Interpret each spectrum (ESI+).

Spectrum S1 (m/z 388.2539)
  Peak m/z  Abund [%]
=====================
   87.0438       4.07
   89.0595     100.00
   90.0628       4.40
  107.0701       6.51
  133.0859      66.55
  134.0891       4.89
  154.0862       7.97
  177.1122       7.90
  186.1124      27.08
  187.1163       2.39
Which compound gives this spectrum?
Ion formula C16H38NO9+; adduct and structure open. Eluted at 301 s.
Assigned peaks: m/z 186.1124 C9H16NO3+; m/z 177.1122 C8H17O4+; m/z 154.0862 C8H12NO2+; m/z 133.0859 C6H13O3+; m/z 107.0701 C4H11O3+; m/z 89.0595 C4H9O2+; m/z 87.0438 C4H7O2+

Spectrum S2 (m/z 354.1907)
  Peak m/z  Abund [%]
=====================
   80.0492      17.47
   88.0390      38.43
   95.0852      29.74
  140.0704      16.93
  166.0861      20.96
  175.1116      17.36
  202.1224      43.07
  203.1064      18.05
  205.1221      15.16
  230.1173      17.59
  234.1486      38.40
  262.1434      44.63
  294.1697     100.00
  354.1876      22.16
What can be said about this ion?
Likely formula C18H27NO6 ([M+H]+, ion C18H28NO6+). Eluted at 449 s.
Assigned peaks: m/z 354.1876 precursor; m/z 294.1697 C16H24NO4+ (loss of C2H4O2); m/z 262.1434 C15H20NO3+ (loss of C3H8O3); m/z 234.1486 C14H20NO2+ (loss of C4H8O4); m/z 205.1221 C13H17O2+ (loss of C5H11NO4); m/z 203.1064 C13H15O2+ (loss of C5H13NO4); m/z 202.1224 C13H16NO+ (loss of C5H12O5); m/z 175.1116 C12H15O+ (loss of C6H13NO5); m/z 166.0861 C9H12NO2+ (loss of C9H16O4); m/z 140.0704 C7H10NO2+; m/z 95.0852 C7H11+; m/z 88.0390 C3H6NO2+; m/z 80.0492 C5H6N+
Ranked candidates for C18H27NO6 [M+H]+: COC(=O)CC1C(C(C)=CC=CC(C)C(=O)OC)CNC1C(=O)OC (in silico) (0.14); something else (0.86)

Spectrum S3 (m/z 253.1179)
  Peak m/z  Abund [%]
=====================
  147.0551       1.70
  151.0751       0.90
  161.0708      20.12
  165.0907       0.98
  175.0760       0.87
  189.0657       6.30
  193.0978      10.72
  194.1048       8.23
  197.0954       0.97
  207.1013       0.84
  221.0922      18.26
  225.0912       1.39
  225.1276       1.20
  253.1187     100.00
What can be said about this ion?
Likely formula C12H16N2O4 ([M+H]+, ion C12H17N2O4+). Eluted at 498 s.
Assigned peaks: m/z 253.1187 precursor; m/z 221.0922 C11H13N2O3+ (loss of CH4O); m/z 194.1048 C10H14N2O2+•; m/z 189.0657 C10H9N2O2+ (loss of C2H8O2); m/z 175.0760 C11H11O2+ (loss of CH6N2O2); m/z 165.0907 C10H13O2+ (loss of C2H4N2O2); m/z 161.0708 C9H9N2O+ (loss of C3H8O3); m/z 151.0751 C9H11O2+ (loss of C3H6N2O2); m/z 147.0551 C8H7N2O+ (loss of C4H10O3)
Ranked candidates for C12H16N2O4 [M+H]+: methyl 3-[5-(3-methoxy-3-oxopropyl)pyrazin-2-yl]propanoate, COC(=O)CCc1cnc(CCC(=O)OC)cn1 (0.11); something else (0.89)

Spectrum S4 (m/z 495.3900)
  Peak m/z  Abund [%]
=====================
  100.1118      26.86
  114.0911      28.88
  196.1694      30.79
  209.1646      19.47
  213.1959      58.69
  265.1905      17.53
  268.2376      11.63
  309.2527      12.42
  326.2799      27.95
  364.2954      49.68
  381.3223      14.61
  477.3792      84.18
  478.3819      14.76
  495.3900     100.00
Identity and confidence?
Likely formula C27H50N4O4 ([M+H]+, ion C27H51N4O4+). Eluted at 555 s.
Assigned peaks: m/z 495.3900 precursor; m/z 477.3792 C27H49N4O3+ (loss of H2O); m/z 381.3223 C21H41N4O2+ (loss of C6H10O2); m/z 364.2954 C21H38N3O2+ (loss of C6H13NO2); m/z 326.2799 C18H36N3O2+ (loss of C9H15NO2); m/z 309.2527 C18H33N2O2+ (loss of C9H18N2O2); m/z 268.2376 C15H30N3O+; m/z 265.1905 C15H25N2O2+; m/z 213.1959 C12H25N2O+; m/z 209.1646 C12H21N2O+; m/z 196.1694 C12H22NO+; m/z 114.0911 C6H12NO+; m/z 100.1118 C6H14N+

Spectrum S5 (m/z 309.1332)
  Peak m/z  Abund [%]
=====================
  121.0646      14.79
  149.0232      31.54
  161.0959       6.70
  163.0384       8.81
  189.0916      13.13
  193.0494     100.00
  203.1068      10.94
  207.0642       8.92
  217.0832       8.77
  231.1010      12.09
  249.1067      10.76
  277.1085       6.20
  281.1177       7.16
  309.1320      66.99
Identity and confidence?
Ion formula C16H21O6+; adduct and structure open. Eluted at 571 s.
Assigned peaks: m/z 309.1320 precursor; m/z 231.1010 C14H15O3+ (loss of C2H6O3); m/z 207.0642 C11H11O4+ (loss of C5H10O2); m/z 203.1068 C13H15O2+ (loss of C3H6O4); m/z 193.0494 C10H9O4+ (loss of C6H12O2); m/z 189.0916 C12H13O2+ (loss of C4H8O4); m/z 163.0384 C9H7O3+ (loss of C7H14O3); m/z 161.0959 C11H13O+ (loss of C5H8O5); m/z 149.0232 C8H5O3+ (loss of C8H16O3); m/z 121.0646 C8H9O+ (loss of C8H12O5)

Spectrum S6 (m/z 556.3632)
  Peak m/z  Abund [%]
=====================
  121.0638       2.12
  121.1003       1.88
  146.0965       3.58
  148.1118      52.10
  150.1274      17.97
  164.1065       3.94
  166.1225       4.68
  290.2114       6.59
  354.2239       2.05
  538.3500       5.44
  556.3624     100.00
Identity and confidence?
Formula only (level 4): ion C33H50NO6+; adduct uncertain. Eluted at 579 s.
Assigned peaks: m/z 556.3624 precursor; m/z 290.2114 C18H28NO2+; m/z 166.1225 C10H16NO+; m/z 164.1065 C10H14NO+; m/z 150.1274 C10H16N+; m/z 148.1118 C10H14N+; m/z 146.0965 C10H12N+; m/z 121.0638 C8H9O+

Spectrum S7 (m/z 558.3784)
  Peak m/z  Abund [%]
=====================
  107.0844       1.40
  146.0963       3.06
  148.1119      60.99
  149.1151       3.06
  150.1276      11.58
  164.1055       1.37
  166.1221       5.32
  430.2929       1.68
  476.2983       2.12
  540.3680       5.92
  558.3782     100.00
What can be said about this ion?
Precursor ion composition C33H52NO6+; no structure assigned. Eluted at 614 s.
Assigned peaks: m/z 558.3782 precursor; m/z 540.3680 C33H50NO5+ (loss of H2O); m/z 166.1221 C10H16NO+; m/z 150.1276 C10H16N+; m/z 148.1119 C10H14N+; m/z 146.0963 C10H12N+

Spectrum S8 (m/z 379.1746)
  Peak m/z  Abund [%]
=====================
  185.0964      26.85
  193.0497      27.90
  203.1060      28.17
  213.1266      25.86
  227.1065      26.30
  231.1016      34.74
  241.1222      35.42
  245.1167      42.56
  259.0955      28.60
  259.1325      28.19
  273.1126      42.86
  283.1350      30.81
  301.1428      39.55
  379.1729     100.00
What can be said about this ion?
Likely formula C20H26O7 ([M+H]+, ion C20H27O7+). Eluted at 627 s.
Assigned peaks: m/z 379.1729 precursor; m/z 301.1428 C18H21O4+ (loss of C2H6O3); m/z 273.1126 C16H17O4+ (loss of C4H10O3); m/z 259.1325 C16H19O3+ (loss of C4H8O4); m/z 259.0955 C15H15O4+ (loss of C5H12O3); m/z 245.1167 C15H17O3+ (loss of C5H10O4); m/z 241.1222 C16H17O2+ (loss of C4H10O5); m/z 231.1016 C14H15O3+ (loss of C6H12O4); m/z 227.1065 C15H15O2+ (loss of C5H12O5); m/z 213.1266 C15H17O+ (loss of C5H10O6); m/z 203.1060 C13H15O2+ (loss of C7H12O5); m/z 193.0497 C10H9O4+ (loss of C10H18O3); m/z 185.0964 C13H13O+ (loss of C7H14O6)

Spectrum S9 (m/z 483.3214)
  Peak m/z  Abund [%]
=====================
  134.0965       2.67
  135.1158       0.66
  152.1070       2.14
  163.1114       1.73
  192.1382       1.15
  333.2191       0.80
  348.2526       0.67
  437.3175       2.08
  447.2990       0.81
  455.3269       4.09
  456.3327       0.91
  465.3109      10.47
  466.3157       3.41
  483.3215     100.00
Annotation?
Ion formula C29H43N2O4+; adduct and structure open. Eluted at 631 s.
Assigned peaks: m/z 483.3215 precursor; m/z 465.3109 C29H41N2O3+ (loss of H2O); m/z 455.3269 C28H43N2O3+ (loss of CO); m/z 447.2990 C29H39N2O2+ (loss of 2 H2O); m/z 348.2526 C21H34NO3+ (loss of C8H9NO); m/z 192.1382 C12H18NO+; m/z 163.1114 C11H15O+; m/z 152.1070 C9H14NO+; m/z 135.1158 C10H15+; m/z 134.0965 C9H12N+

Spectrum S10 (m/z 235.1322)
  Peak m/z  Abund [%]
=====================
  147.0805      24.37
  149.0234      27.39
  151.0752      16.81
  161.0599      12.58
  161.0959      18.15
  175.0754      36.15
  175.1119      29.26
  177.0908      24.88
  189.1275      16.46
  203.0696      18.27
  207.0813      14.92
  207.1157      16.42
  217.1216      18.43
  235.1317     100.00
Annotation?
Ion formula C14H19O3+; adduct and structure open. Eluted at 661 s.
Assigned peaks: m/z 235.1317 precursor; m/z 217.1216 C14H17O2+ (loss of H2O); m/z 189.1275 C13H17O+ (loss of CH2O2); m/z 177.0908 C11H13O2+ (loss of C3H6O); m/z 175.1119 C12H15O+ (loss of C2H4O2); m/z 175.0754 C11H11O2+ (loss of C3H8O); m/z 161.0959 C11H13O+ (loss of C3H6O2); m/z 161.0599 C10H9O2+ (loss of C4H10O); m/z 151.0752 C9H11O2+ (loss of C5H8O); m/z 149.0234 C8H5O3+ (loss of C6H14); m/z 147.0805 C10H11O+ (loss of C4H8O2)

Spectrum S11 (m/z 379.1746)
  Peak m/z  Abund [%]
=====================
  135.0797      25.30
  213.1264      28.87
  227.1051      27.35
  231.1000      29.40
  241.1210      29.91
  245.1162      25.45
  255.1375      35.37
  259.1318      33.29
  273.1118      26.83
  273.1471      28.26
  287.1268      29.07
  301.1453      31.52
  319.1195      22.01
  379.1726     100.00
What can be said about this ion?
Likely formula C20H26O7 ([M+H]+, ion C20H27O7+). Eluted at 682 s.
Assigned peaks: m/z 379.1726 precursor; m/z 287.1268 C17H19O4+ (loss of C3H8O3); m/z 273.1471 C17H21O3+ (loss of C3H6O4); m/z 273.1118 C16H17O4+ (loss of C4H10O3); m/z 259.1318 C16H19O3+ (loss of C4H8O4); m/z 255.1375 C17H19O2+ (loss of C3H8O5); m/z 245.1162 C15H17O3+ (loss of C5H10O4); m/z 241.1210 C16H17O2+ (loss of C4H10O5); m/z 213.1264 C15H17O+ (loss of C5H10O6); m/z 135.0797 C9H11O+
Ranked candidates for C20H26O7 [M+H]+: COC(=O)CC1OC(=O)C=C2C3(C)CCCC(C)(C(C)=O)C3C(O)C3OC213 (0.19); COC1C2OC(=O)C(C2C(C)C)C2C3OC3C3(CC(C(C)=O)C(=O)O3)C12C (in silico) (0.07); C=C(C)C1(O)OC2CC3(C)OC(=CC3=O)C(C)C(OC)C3OC(=O)C1(C)C23 (0.05); something else (0.69)

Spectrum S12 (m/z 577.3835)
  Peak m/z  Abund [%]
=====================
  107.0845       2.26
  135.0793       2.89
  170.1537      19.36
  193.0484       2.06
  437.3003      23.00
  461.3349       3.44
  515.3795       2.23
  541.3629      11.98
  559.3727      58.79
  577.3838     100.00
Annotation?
Best ion formula, uncertain: C32H53N2O7+. Eluted at 688 s.
Assigned peaks: m/z 577.3838 precursor; m/z 559.3727 C32H51N2O6+ (loss of H2O); m/z 541.3629 C32H49N2O5+ (loss of 2 H2O); m/z 437.3003 C24H41N2O5+ (loss of C8H12O2); m/z 170.1537 C10H20NO+; m/z 135.0793 C9H11O+

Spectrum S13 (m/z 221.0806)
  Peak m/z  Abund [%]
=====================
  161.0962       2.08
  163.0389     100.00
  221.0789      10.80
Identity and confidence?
Ion formula C12H13O4+; adduct and structure open. Eluted at 725 s.
Assigned peaks: m/z 221.0789 precursor; m/z 163.0389 C9H7O3+ (loss of C3H6O)

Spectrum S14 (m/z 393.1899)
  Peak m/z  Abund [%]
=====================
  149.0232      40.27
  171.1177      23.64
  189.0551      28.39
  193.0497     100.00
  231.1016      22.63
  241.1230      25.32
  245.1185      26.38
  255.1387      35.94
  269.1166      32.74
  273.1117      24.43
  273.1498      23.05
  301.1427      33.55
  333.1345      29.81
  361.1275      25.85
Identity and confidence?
Ion formula C21H29O7+; adduct and structure open. Eluted at 750 s.
Assigned peaks: m/z 301.1427 C18H21O4+ (loss of C3H8O3); m/z 273.1117 C16H17O4+ (loss of C5H12O3); m/z 231.1016 C14H15O3+ (loss of C7H14O4); m/z 193.0497 C10H9O4+; m/z 189.0551 C11H9O3+; m/z 149.0232 C8H5O3+

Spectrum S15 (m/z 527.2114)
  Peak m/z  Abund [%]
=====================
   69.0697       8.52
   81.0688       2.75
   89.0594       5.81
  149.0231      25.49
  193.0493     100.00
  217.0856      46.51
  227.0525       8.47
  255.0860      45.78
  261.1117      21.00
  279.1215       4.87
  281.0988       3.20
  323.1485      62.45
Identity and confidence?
Best ion formula, uncertain: C25H35O12+. This ion alone may not settle the call. Eluted at 761 s.
Assigned peaks: m/z 323.1485 C17H23O6+; m/z 279.1215 C15H19O5+; m/z 261.1117 C15H17O4+; m/z 255.0860 C12H15O6+; m/z 217.0856 C13H13O3+; m/z 193.0493 C10H9O4+; m/z 149.0231 C8H5O3+; m/z 89.0594 C4H9O2+; m/z 69.0697 C5H9+

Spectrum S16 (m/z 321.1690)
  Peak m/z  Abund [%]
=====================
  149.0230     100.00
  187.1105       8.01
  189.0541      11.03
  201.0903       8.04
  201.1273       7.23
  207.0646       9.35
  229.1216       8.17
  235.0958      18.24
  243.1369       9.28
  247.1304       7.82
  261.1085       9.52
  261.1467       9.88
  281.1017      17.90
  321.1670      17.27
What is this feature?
Likely formula C18H24O5 ([M+H]+, ion C18H25O5+). Eluted at 770 s.
Assigned peaks: m/z 321.1670 precursor; m/z 243.1369 C16H19O2+ (loss of C2H6O3); m/z 235.0958 C13H15O4+ (loss of C5H10O); m/z 229.1216 C15H17O2+ (loss of C3H8O3); m/z 207.0646 C11H11O4+ (loss of C7H14O); m/z 201.1273 C14H17O+ (loss of C4H8O4); m/z 201.0903 C13H13O2+ (loss of C5H12O3); m/z 189.0541 C11H9O3+ (loss of C7H16O2); m/z 187.1105 C13H15O+ (loss of C5H10O4); m/z 149.0230 C8H5O3+ (loss of C10H20O2)

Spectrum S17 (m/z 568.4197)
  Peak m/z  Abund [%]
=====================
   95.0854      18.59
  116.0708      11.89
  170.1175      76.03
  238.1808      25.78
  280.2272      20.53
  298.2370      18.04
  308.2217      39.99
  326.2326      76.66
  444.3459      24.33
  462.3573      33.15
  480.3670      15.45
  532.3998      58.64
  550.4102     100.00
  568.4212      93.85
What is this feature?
Best ion formula, uncertain: C32H58NO7+. Eluted at 774 s.
Assigned peaks: m/z 568.4212 precursor; m/z 550.4102 C32H56NO6+ (loss of H2O); m/z 532.3998 C32H54NO5+ (loss of 2 H2O); m/z 480.3670 C28H50NO5+ (loss of C4H8O2); m/z 462.3573 C28H48NO4+ (loss of C4H10O3); m/z 326.2326 C18H32NO4+; m/z 308.2217 C18H30NO3+; m/z 298.2370 C17H32NO3+; m/z 280.2272 C17H30NO2+; m/z 170.1175 C9H16NO2+; m/z 116.0708 C5H10NO2+; m/z 95.0854 C7H11+

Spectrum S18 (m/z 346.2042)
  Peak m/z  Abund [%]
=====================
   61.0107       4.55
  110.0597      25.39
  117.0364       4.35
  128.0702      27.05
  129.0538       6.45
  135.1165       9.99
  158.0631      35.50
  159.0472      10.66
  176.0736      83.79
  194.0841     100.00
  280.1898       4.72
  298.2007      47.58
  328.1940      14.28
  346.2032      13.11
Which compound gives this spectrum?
Best ion formula, uncertain: C17H32NO4S+. Eluted at 780 s.
Assigned peaks: m/z 346.2032 precursor; m/z 328.1940 C17H30NO3S+ (loss of H2O); m/z 298.2007 C16H28NO4+ (loss of CH4S); m/z 280.1898 C16H26NO3+ (loss of CH6OS); m/z 194.0841 C7H16NO3S+ (loss of C10H16O); m/z 176.0736 C7H14NO2S+ (loss of C10H18O2); m/z 159.0472 C7H11O2S+ (loss of C10H21NO2); m/z 158.0631 C7H12NOS+ (loss of C10H20O3); m/z 135.1165 C10H15+; m/z 129.0538 C6H9O3+; m/z 128.0702 C6H10NO2+; m/z 117.0364 C5H9OS+; m/z 110.0597 C6H8NO+; m/z 61.0107 C2H5S+

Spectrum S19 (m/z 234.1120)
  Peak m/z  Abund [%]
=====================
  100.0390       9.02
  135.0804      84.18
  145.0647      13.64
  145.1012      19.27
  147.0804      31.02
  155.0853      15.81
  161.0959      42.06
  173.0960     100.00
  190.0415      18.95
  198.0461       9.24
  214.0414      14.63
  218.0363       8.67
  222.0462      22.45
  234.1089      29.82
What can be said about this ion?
Ion formula C13H16NO3+; adduct and structure open. Class: Phenol ethers. Eluted at 790 s.
Assigned peaks: m/z 173.0960 C12H13O+ (loss of CH3NO2); m/z 161.0959 C11H13O+ (loss of C2H3NO2); m/z 155.0853 C12H11+ (loss of CH5NO3); m/z 147.0804 C10H11O+ (loss of C3H5NO2); m/z 145.1012 C11H13+ (loss of C2H3NO3); m/z 145.0647 C10H9O+ (loss of C3H7NO2); m/z 135.0804 C9H11O+ (loss of C4H5NO2); m/z 100.0390 C4H6NO2+ (loss of C9H10O)

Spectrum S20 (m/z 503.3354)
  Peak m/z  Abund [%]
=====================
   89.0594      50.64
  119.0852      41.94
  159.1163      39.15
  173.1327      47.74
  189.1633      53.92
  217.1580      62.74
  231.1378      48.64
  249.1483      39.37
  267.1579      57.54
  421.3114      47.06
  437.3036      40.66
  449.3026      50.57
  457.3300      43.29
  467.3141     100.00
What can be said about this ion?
Likely formula C30H46O6 ([M+H]+, ion C30H47O6+). Eluted at 799 s.
Assigned peaks: m/z 467.3141 C30H43O4+ (loss of 2 H2O); m/z 457.3300 C29H45O4+ (loss of CH2O2); m/z 437.3036 C29H41O3+ (loss of CH6O3); m/z 267.1579 C15H23O4+; m/z 249.1483 C15H21O3+; m/z 231.1378 C15H19O2+; m/z 217.1580 C15H21O+; m/z 189.1633 C14H21+; m/z 173.1327 C13H17+; m/z 159.1163 C12H15+; m/z 119.0852 C9H11+

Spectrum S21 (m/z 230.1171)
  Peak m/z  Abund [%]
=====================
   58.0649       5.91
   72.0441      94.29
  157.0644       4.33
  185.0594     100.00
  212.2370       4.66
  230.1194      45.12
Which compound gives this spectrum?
Likely formula C14H15NO2 ([M+H]+, ion C14H16NO2+). Eluted at 800 s.
Assigned peaks: m/z 230.1194 precursor; m/z 185.0594 C12H9O2+ (loss of C2H7N); m/z 157.0644 C11H9O+ (loss of C3H7NO); m/z 72.0441 C3H6NO+ (loss of C11H10O); m/z 58.0649 C3H8N+ (loss of C11H8O2)
Ranked candidates for C14H15NO2 [M+H]+: Cc1oc(-c2ccccc2)cc1C(=O)N(C)C (in silico) (0.15); something else (0.85)

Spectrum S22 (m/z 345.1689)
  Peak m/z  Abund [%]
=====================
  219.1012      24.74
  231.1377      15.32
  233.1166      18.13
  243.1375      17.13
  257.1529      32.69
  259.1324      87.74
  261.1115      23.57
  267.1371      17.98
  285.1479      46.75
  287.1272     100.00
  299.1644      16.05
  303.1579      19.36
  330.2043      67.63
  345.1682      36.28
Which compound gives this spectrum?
Ion formula C20H25O5+; adduct and structure open. Eluted at 822 s.
Assigned peaks: m/z 345.1682 precursor; m/z 303.1579 C18H23O4+ (loss of C2H2O); m/z 299.1644 C19H23O3+ (loss of CH2O2); m/z 287.1272 C17H19O4+ (loss of C3H6O); m/z 285.1479 C18H21O3+ (loss of C2H4O2); m/z 267.1371 C18H19O2+ (loss of C2H6O3); m/z 261.1115 C15H17O4+ (loss of C5H8O); m/z 259.1324 C16H19O3+ (loss of C4H6O2); m/z 257.1529 C17H21O2+ (loss of C3H4O3); m/z 243.1375 C16H19O2+ (loss of C4H6O3); m/z 233.1166 C14H17O3+ (loss of C6H8O2); m/z 231.1377 C15H19O2+ (loss of C5H6O3); m/z 219.1012 C13H15O3+ (loss of C7H10O2)

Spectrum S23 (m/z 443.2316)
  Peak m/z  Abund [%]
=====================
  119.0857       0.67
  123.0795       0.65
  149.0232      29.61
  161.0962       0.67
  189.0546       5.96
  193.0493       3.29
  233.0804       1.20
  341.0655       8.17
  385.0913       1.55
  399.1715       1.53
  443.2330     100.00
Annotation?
Ion formula C28H31N2O3+; adduct and structure open. Eluted at 823 s.
Assigned peaks: m/z 443.2330 precursor; m/z 189.0546 C11H9O3+; m/z 149.0232 C8H5O3+

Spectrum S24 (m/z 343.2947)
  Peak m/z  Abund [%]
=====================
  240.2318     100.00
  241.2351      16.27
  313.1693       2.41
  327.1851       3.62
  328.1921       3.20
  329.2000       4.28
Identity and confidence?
Ion formula C19H39N2O3+; adduct and structure open. Eluted at 825 s.
Assigned peaks: m/z 240.2318 C15H30NO+ (loss of C4H9NO2)

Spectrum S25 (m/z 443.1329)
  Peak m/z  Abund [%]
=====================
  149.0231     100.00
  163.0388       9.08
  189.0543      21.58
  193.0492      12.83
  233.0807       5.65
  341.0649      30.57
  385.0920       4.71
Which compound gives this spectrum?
Best ion formula, uncertain: C23H23O9+. Eluted at 841 s.
Assigned peaks: m/z 385.0920 C20H17O8+ (loss of C3H6O); m/z 341.0649 C18H13O7+ (loss of C5H10O2); m/z 233.0807 C13H13O4+; m/z 193.0492 C10H9O4+; m/z 189.0543 C11H9O3+; m/z 163.0388 C9H7O3+; m/z 149.0231 C8H5O3+

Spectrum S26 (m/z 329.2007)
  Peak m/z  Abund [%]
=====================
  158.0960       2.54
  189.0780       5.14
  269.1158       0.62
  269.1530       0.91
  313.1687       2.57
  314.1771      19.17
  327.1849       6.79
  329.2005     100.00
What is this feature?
Best ion formula, uncertain: C23H25N2+. Eluted at 852 s.
Assigned peaks: m/z 329.2005 precursor; m/z 314.1771 C22H22N2+•; m/z 313.1687 C22H21N2+ (loss of CH4); m/z 158.0960 C11H12N+ (loss of C12H13N)

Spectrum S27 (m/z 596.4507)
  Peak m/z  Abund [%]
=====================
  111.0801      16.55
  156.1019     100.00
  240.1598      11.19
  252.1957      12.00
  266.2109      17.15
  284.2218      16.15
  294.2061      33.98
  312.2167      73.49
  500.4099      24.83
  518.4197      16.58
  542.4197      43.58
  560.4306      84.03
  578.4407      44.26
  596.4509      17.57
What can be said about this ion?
Ion formula C34H62NO7+; adduct and structure open. Eluted at 925 s.
Assigned peaks: m/z 596.4509 precursor; m/z 578.4407 C34H60NO6+ (loss of H2O); m/z 560.4306 C34H58NO5+ (loss of 2 H2O); m/z 542.4197 C34H56NO4+ (loss of 3 H2O); m/z 518.4197 C32H56NO4+ (loss of C2H6O3); m/z 500.4099 C32H54NO3+ (loss of C2H8O4); m/z 312.2167 C17H30NO4+; m/z 294.2061 C17H28NO3+; m/z 284.2218 C16H30NO3+; m/z 266.2109 C16H28NO2+; m/z 252.1957 C15H26NO2+; m/z 240.1598 C13H22NO3+; m/z 156.1019 C8H14NO2+; m/z 111.0801 C7H11O+

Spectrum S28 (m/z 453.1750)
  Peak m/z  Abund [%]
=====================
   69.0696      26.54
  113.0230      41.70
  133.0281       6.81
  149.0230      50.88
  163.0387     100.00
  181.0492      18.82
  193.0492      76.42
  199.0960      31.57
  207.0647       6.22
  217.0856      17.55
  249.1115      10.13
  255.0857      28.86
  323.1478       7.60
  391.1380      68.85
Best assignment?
Likely formula C22H28O10 ([M+H]+, ion C22H29O10+). Eluted at 926 s.
Assigned peaks: m/z 391.1380 C20H23O8+ (loss of C2H6O2); m/z 323.1478 C17H23O6+ (loss of C5H6O4); m/z 255.0857 C12H15O6+ (loss of C10H14O4); m/z 249.1115 C14H17O4+; m/z 217.0856 C13H13O3+; m/z 207.0647 C11H11O4+; m/z 199.0960 C10H15O4+; m/z 193.0492 C10H9O4+; m/z 181.0492 C9H9O4+; m/z 163.0387 C9H7O3+; m/z 149.0230 C8H5O3+; m/z 133.0281 C8H5O2+; m/z 113.0230 C5H5O3+; m/z 69.0696 C5H9+

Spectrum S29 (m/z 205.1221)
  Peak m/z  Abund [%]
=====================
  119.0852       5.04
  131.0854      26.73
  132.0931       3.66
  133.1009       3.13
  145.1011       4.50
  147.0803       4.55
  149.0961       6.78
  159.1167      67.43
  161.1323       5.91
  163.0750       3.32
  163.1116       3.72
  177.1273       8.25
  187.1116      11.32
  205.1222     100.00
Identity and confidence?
Ion formula C13H17O2+; adduct and structure open. Eluted at 939 s.
Assigned peaks: m/z 205.1222 precursor; m/z 187.1116 C13H15O+ (loss of H2O); m/z 177.1273 C12H17O+ (loss of CO); m/z 163.1116 C11H15O+ (loss of C2H2O); m/z 163.0750 C10H11O2+ (loss of C3H6); m/z 161.1323 C12H17+ (loss of CO2); m/z 159.1167 C12H15+ (loss of CH2O2); m/z 149.0961 C10H13O+ (loss of C3H4O); m/z 147.0803 C10H11O+ (loss of C3H6O); m/z 145.1011 C11H13+ (loss of C2H4O2); m/z 133.1009 C10H13+ (loss of C3H4O2); m/z 131.0854 C10H11+ (loss of C3H6O2); m/z 119.0852 C9H11+ (loss of C4H6O2)

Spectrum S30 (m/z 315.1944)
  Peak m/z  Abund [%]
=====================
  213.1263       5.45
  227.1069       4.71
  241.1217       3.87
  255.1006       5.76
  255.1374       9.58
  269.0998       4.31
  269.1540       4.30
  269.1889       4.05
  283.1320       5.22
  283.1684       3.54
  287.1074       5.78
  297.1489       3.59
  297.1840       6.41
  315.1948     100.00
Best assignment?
Ion formula C20H27O3+; adduct and structure open. Eluted at 970 s.
Assigned peaks: m/z 315.1948 precursor; m/z 297.1840 C20H25O2+ (loss of H2O); m/z 283.1684 C19H23O2+ (loss of CH4O); m/z 269.1889 C19H25O+ (loss of CH2O2); m/z 269.1540 C18H21O2+ (loss of C2H6O); m/z 255.1374 C17H19O2+ (loss of C3H8O); m/z 241.1217 C16H17O2+ (loss of C4H10O); m/z 227.1069 C15H15O2+ (loss of C5H12O); m/z 213.1263 C15H17O+ (loss of C5H10O2)

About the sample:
Source given for the study: environmental samples
MS platform: Q Exactive
Preparation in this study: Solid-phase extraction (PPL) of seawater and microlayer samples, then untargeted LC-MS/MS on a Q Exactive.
Setting: seaspray mesocosm
Material: dissolved organic matter
Extract: solid-phase extraction (PPL)
Study: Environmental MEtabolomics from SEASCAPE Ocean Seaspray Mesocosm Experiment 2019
